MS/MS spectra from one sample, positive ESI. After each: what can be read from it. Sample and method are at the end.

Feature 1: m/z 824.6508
+++ > 50 %: m/z 824.6569 [C48H91NO7P+ precursor]
++ 15–50 %: m/z 184.0729 [C5H15NO4P+]
+ ≤ 15 %: m/z 640.5973 641.6006 764.5911 [C45H83NO6P+ (loss of C3H8O)] 765.5954 822.0051
-> ether phosphatidylcholine; PC O-40:4; C48H90NO7P; [M+H]+. It comes off at 482 s.

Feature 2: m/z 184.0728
+++ > 50 %: m/z 184.0728 [C5H15NO4P+ precursor]
++ 15–50 %: m/z 124.9994 [C2H6O4P+ (loss of C3H9N)]
+ ≤ 15 %: m/z 56.0518 60.0844 71.0734 80.9765 83.0023 86.0973 [C5H12N+ (loss of H3PO4)] 98.9841 [H4O4P+ (loss of C5H11N)] 104.1067 [C5H14NO+ (loss of HPO3)] 149.0228 166.0622 [C5H13NO3P+ (loss of H2O)]
-> Ion formula C5H15NO4P+; adduct and structure open. Estimated probability 1.00. It comes off at 483 s.

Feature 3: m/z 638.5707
+++ > 50 %: m/z 603.5348 [C39H71O4+ (loss of H2O + NH3)]
++ 15–50 %: m/z 339.2894 [C21H39O3+] 638.5728 [C39H76NO5+ precursor]
+ ≤ 15 %: m/z 265.2531 337.2731 [C21H37O3+] 341.3052 [C21H41O3+] 621.5455 [C39H73O5+ (loss of NH3)]
-> DG 18:1_18:1, C39H72O5, [M+NH4]+; diacylglycerol by its class-specific fragments. It comes off at 486 s.

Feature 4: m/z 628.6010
+++ > 50 %: m/z 628.6029 [C42H78NO2+ precursor]
++ 15–50 %: m/z 262.2519 [C18H32N+]
+ ≤ 15 %: m/z 250.2536 [C17H32N+] 252.2655 264.2678 [C18H34N+] 280.2630 [C18H34NO+] 282.2782 [C18H36NO+] 340.2903 593.5555 598.5924 [C41H76NO+ (loss of CH2O)] 610.5914 [C42H76NO+ (loss of H2O)] 626.5707
-> Ion formula C42H78NO2+; adduct and structure open. Estimated probability 0.99. It comes off at 489 s.

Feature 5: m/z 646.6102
+++ > 50 %: m/z 628.6022 [C42H78NO2+ (loss of H2O)]
++ 15–50 %: m/z 262.2520 [C18H32N+] 264.2673 [C18H34N+] 646.6115 [C42H80NO3+ precursor]
+ ≤ 15 %: m/z 250.2543 [C17H32N+] 252.2680 280.2622 [C18H34NO+] 282.2783 598.5901 610.5920 [C42H76NO+ (loss of 2 H2O)]
-> Ion C42H80NO3+, likely [M+H]+ of C42H79NO3; structure open. Estimated probability 0.99. It comes off at 489 s.

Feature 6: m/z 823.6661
+++ > 50 %: m/z 823.6669 [C46H93N2NaO6P+ precursor]
++ 15–50 %: m/z 640.6003 764.5936 [C43H84NNaO6P+ (loss of C3H9N)]
+ ≤ 15 %: m/z 821.0167
-> Lipid SM 41:1;O2 (C46H93N2O6P, [M+Na]+); chains and positions are not fixed. Estimated probability 0.95. It comes off at 489 s.

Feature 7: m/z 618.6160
+++ > 50 %: m/z 618.6164 [C41H80NO2+ precursor]
++ 15–50 %: m/z 264.2674 [C18H34N+]
+ ≤ 15 %: m/z 236.2434 238.2518 250.2522 [C17H32N+] 252.2692 [C17H34N+] 268.2632 282.2783 [C18H36NO+] 354.3724 550.6270 588.6082 [C40H78NO+ (loss of CH2O)] 600.6054 [C41H78NO+ (loss of H2O)] 616.6482
-> Ion formula C41H80NO2+; adduct and structure open. Estimated probability 1.00. It comes off at 491 s.

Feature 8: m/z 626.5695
+++ > 50 %: m/z 591.5330 [C38H71O4+ (loss of H2O + NH3)]
++ 15–50 %: m/z 327.2879 [C20H39O3+] 339.2883 [C21H39O3+] 626.5714 [C38H76NO5+ precursor]
+ ≤ 15 %: m/z 313.2739 325.2723 [C20H37O3+] 341.3014 353.3031 [C22H41O3+] 609.5419 [C38H73O5+ (loss of NH3)]
-> [M+NH4]+ of DG 17:0_18:1, C38H72O5 (rule-based lipid annotation). It comes off at 494 s.

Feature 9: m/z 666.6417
+++ > 50 %: m/z 666.6389 [C42H84NO4+ precursor]
++ 15–50 %: m/z 311.2946 [C20H39O2+]
+ ≤ 15 %: m/z 59.0612 264.2699 [C18H34N+] 282.2787 [C18H36NO+] 283.2655 300.2881 [C18H38NO2+] 309.2784 318.3050 337.2781 339.3256 369.3016 [C22H41O4+] 369.3380 [C23H45O3+] 599.5807 630.6143 [C42H80NO2+ (loss of 2 H2O)] 631.5626 648.6301 [C42H82NO3+ (loss of H2O)] 649.5450 649.6119 [C42H81O4+ (loss of NH3)] 662.6041
-> Ion C42H84NO4+, likely [M+H]+ of C42H83NO4; structure open. Class: Sphingolipids. Estimated probability 0.96. It comes off at 497 s.

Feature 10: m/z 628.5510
+++ > 50 %: m/z 628.5422
++ 15–50 %: m/z 355.2853 [C21H39O4+] 383.3155 [C23H43O4+] 411.3477 [C25H47O4+] 523.4694 [C33H63O4+]
+ ≤ 15 %: m/z 109.0993 239.2375 [C16H31O+] 262.2531 [C18H32N+] 280.2635 [C18H34NO+] 309.2757 327.2489 342.3044 369.3000 [C22H41O4+] 439.3781 [C27H51O4+] 467.4167 495.4403 [C31H59O4+] 551.4930 593.5486 611.4702
-> Level 3: TG 34:0 | C37H70O6 | [M+NH4]+. Sum composition; the individual chains are not resolved. It comes off at 501 s.

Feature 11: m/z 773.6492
+++ > 50 %: m/z 773.6505 [C44H90N2O6P+ precursor]
++ 15–50 %: m/z 184.0723 [C5H15NO4P+] 632.6338 [C42H82NO2+]
+ ≤ 15 %: m/z 185.0752 264.2659 392.3904 614.6205 [C42H80NO+] 712.6005 755.6428 [C44H88N2O5P+ (loss of H2O)] 771.1750
-> Ion formula C44H90N2O6P+; adduct and structure open. Estimated probability 1.00. It comes off at 501 s.

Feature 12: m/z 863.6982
+++ > 50 %: m/z 863.6964 [C49H97N2NaO6P+ precursor]
++ 15–50 %: m/z 804.6232 [C46H88NNaO6P+ (loss of C3H9N)]
+ ≤ 15 %: m/z 184.0719 654.6172 680.6298 778.6046 [C44H86NNaO6P+ (loss of C5H11N)] 794.5886 834.6745 837.6788 838.6812 860.8922
-> Ion C49H97N2NaO6P+, likely [M+Na]+ of C49H97N2O6P; structure open. Estimated probability 0.94. It comes off at 503 s.

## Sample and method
Preparation in this study: Serum lipid extraction.
Method: LC-QTOF positive mode
Run type: pooled QC
Title: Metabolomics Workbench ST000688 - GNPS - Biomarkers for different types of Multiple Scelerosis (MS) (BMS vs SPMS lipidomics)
Tags: Metabolomics Workbench, ST000688, MS analysis
